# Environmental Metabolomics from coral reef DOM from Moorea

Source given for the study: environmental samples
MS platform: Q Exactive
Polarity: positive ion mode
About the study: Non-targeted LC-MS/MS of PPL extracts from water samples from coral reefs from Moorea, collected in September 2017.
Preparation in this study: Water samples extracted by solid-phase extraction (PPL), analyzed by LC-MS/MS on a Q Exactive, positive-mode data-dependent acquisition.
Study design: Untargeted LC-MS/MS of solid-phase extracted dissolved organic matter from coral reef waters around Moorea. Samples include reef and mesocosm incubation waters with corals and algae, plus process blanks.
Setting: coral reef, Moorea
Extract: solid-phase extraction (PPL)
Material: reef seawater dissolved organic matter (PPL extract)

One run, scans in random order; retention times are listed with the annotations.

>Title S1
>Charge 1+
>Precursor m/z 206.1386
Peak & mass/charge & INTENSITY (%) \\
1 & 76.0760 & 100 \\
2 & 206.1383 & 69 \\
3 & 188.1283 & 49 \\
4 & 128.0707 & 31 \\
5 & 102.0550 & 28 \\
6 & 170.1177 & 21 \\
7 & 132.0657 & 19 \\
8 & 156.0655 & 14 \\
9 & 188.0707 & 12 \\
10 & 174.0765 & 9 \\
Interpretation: C9H19NO4, [M+H]+: Dexpanthenol or an isomer (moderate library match). CC(C)(CO)C(O)C(=O)NCCCO. Elutes at 100 s.
Peak assignments: 76.0760 C3H10NO+; 102.0550 C4H8NO2+; 170.1177 C9H16NO2+; 188.1283 C9H18NO3+; 206.1383 precursor

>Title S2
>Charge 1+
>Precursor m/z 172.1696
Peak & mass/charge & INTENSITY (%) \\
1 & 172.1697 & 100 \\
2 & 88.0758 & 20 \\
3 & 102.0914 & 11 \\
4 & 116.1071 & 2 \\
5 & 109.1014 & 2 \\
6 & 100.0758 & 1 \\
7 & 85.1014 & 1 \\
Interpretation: C10H21NO, [M+H]+: CCCCCNC(=O)CCCC or an isomer (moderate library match). Elutes at 542 s.
Peak assignments: 85.1014 C6H13+; 88.0758 C4H10NO+; 100.0758 C5H10NO+; 102.0914 C5H12NO+; 109.1014 C8H13+; 116.1071 C6H14NO+; 172.1697 precursor

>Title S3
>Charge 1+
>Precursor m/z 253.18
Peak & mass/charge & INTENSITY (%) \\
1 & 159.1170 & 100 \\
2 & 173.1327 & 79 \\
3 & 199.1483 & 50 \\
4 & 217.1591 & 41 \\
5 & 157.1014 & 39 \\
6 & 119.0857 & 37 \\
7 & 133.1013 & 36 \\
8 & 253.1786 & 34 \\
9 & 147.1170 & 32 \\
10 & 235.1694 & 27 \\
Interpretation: Formula C15H24O3, ion [M+H]+. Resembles ilicic acid (C=C(C(=O)O)C1CCC2(C)CCCC(C)(O)C2C1) but not peak for peak; possibly an isomer. (Lipids and lipid-like molecules / Prenol lipids). Elutes at 477 s.
Peak assignments: 119.0857 C9H11+; 133.1013 C10H13+; 147.1170 C11H15+; 157.1014 C12H13+; 159.1170 C12H15+; 173.1327 C13H17+; 199.1483 C15H19+; 217.1591 C15H21O+; 235.1694 C15H23O2+; 253.1786 precursor

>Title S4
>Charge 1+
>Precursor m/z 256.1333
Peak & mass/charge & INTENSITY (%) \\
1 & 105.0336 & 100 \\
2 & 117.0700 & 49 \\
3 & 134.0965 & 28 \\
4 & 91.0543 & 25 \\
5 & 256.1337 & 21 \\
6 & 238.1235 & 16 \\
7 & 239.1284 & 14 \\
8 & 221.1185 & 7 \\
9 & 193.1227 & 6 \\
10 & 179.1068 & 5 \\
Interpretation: [M+H]+ of N-Benzoyl-L-phenylalaninol (C16H17NO2); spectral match. O=C(NC(CO)Cc1ccccc1)c1ccccc1. Compound class: Benzenoids / Benzene and substituted derivatives. Elutes at 410 s.
Peak assignments: 91.0543 C7H7+ benzyl/tropylium; 105.0336 C7H5O+ benzoyl; 117.0700 C9H9+; 134.0965 C9H12N+; 238.1235 C16H16NO+; 256.1337 precursor

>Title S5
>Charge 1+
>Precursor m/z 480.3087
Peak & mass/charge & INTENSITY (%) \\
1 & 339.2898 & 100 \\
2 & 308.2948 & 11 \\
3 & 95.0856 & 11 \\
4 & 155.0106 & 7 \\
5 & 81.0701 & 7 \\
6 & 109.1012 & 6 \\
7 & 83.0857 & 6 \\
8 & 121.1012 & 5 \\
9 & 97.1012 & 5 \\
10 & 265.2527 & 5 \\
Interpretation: lysophosphatidylethanolamine; LPE 18:1; C23H46NO7P; [M+H]+. Double-bond position and branching are not determined. Elutes at 618 s.
Peak assignments: 81.0701 C6H9+; 83.0857 C6H11+; 95.0856 C7H11+; 97.1012 C7H13+; 109.1012 C8H13+; 121.1012 C9H13+; 155.0106 C3H8O5P+; 265.2527 C18H33O+; 308.2948 C20H38NO+; 339.2898 C21H39O3+
